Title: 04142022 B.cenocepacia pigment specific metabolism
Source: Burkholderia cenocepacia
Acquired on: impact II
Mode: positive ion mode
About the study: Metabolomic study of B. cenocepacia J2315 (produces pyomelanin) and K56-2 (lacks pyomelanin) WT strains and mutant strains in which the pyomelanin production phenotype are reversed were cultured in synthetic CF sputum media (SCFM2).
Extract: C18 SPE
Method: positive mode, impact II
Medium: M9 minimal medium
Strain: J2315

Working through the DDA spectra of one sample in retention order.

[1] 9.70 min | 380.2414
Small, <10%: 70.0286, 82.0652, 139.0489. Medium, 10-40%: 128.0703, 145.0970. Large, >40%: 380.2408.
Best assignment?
C19H35NNaO5+; most likely C19H35NO5 as [M+Na]+. No structure assigned. Another ion of the same compound would help confirm this.
Assigned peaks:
- m/z 70.0286 C3H4NO+
- m/z 82.0652 C5H8N+
- m/z 128.0703 C6H10NO2+
- m/z 380.2408 C19H35NNaO5+ (precursor)

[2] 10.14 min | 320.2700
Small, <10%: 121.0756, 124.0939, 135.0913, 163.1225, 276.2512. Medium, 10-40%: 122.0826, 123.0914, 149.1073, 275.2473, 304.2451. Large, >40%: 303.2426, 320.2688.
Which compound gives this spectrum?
C19H34N3O+; most likely C19H33N3O as [M+H]+. No structure assigned.
Assigned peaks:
- m/z 121.0756 C7H9N2+
- m/z 123.0914 C7H11N2+
- m/z 135.0913 C8H11N2+
- m/z 149.1073 C9H13N2+
- m/z 163.1225 C10H15N2+
- m/z 275.2473 C18H31N2+ loss of CH3NO
- m/z 303.2426 C19H31N2O+ loss of NH3
- m/z 320.2688 C19H34N3O+ (precursor)

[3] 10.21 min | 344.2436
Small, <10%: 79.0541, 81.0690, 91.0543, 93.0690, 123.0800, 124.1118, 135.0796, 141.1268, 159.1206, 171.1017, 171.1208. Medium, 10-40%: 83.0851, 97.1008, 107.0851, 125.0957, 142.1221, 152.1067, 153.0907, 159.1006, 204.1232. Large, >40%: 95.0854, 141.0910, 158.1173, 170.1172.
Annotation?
C18H34NO5+; most likely C18H33NO5 as [M+H]+. No structure assigned.
Assigned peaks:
- m/z 79.0541 C6H7+
- m/z 81.0690 C6H9+
- m/z 83.0851 C6H11+
- m/z 91.0543 C7H7+
- m/z 93.0690 C7H9+
- m/z 95.0854 C7H11+
- m/z 97.1008 C7H13+
- m/z 107.0851 C8H11+
- m/z 123.0800 C8H11O+
- m/z 124.1118 C8H14N+
- m/z 125.0957 C8H13O+
- m/z 135.0796 C9H11O+
- m/z 141.0910 C8H13O2+
- m/z 141.1268 C9H17O+
- m/z 142.1221 C8H16NO+
- m/z 152.1067 C9H14NO+
- m/z 153.0907 C9H13O2+
- m/z 158.1173 C8H16NO2+
- m/z 159.1006 C8H15O3+
- m/z 170.1172 C9H16NO2+
- m/z 171.1017 C9H15O3+
- m/z 204.1232 C9H18NO4+
Ranked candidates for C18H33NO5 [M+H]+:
- CCCCCCCCC(=O)OOC(=O)CCCCCCCC(N)=O (in silico): 13%
- something else: 87%

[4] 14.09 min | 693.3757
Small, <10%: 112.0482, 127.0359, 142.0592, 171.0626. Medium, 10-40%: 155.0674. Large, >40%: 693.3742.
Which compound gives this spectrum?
No confident match or formula.

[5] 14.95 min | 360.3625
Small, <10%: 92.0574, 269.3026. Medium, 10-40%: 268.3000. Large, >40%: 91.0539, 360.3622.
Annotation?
[M]+ of C25H46N: Cetalkonium, CCCCCCCCCCCCCCCC[N+](C)(C)Cc1ccccc1, or an isomer much like it. Likely class: Benzene and substituted derivatives.
Assigned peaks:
- m/z 91.0539 C7H7+
- m/z 268.3000 C18H38N+ loss of C7H8
- m/z 360.3622 C25H46N+ (precursor)
Ranked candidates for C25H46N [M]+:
- Cetalkonium, CCCCCCCCCCCCCCCC[N+](C)(C)Cc1ccccc1: 94%
- something else: 6%

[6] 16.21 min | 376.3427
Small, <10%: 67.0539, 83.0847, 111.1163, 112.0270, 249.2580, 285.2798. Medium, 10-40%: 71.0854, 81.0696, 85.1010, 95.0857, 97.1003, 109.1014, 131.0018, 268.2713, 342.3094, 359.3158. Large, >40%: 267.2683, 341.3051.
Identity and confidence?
C21H42O4, [M+NH4]+: MG 18:0 or an isomer (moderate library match). (monoacylglycerol).
Assigned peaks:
- m/z 71.0854 C5H11+
- m/z 81.0696 C6H9+
- m/z 83.0847 C6H11+
- m/z 85.1010 C6H13+
- m/z 95.0857 C7H11+
- m/z 97.1003 C7H13+
- m/z 109.1014 C8H13+
- m/z 249.2580 C18H33+
- m/z 341.3051 C21H41O3+ loss of H2O + NH3

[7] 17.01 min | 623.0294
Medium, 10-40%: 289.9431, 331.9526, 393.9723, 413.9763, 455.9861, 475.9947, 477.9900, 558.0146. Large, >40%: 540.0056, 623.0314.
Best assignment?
Not annotated.

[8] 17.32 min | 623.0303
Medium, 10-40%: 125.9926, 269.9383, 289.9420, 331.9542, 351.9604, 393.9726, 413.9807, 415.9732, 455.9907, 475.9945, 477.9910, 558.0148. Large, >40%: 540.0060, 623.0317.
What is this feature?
Unassigned.

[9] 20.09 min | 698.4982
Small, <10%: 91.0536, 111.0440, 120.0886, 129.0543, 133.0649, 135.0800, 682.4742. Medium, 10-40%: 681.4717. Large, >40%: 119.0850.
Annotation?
Ion formula probably C42H68NO7+.
Assigned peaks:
- m/z 119.0850 C9H11+
- m/z 129.0543 C6H9O3+
- m/z 681.4717 C42H65O7+ loss of NH3
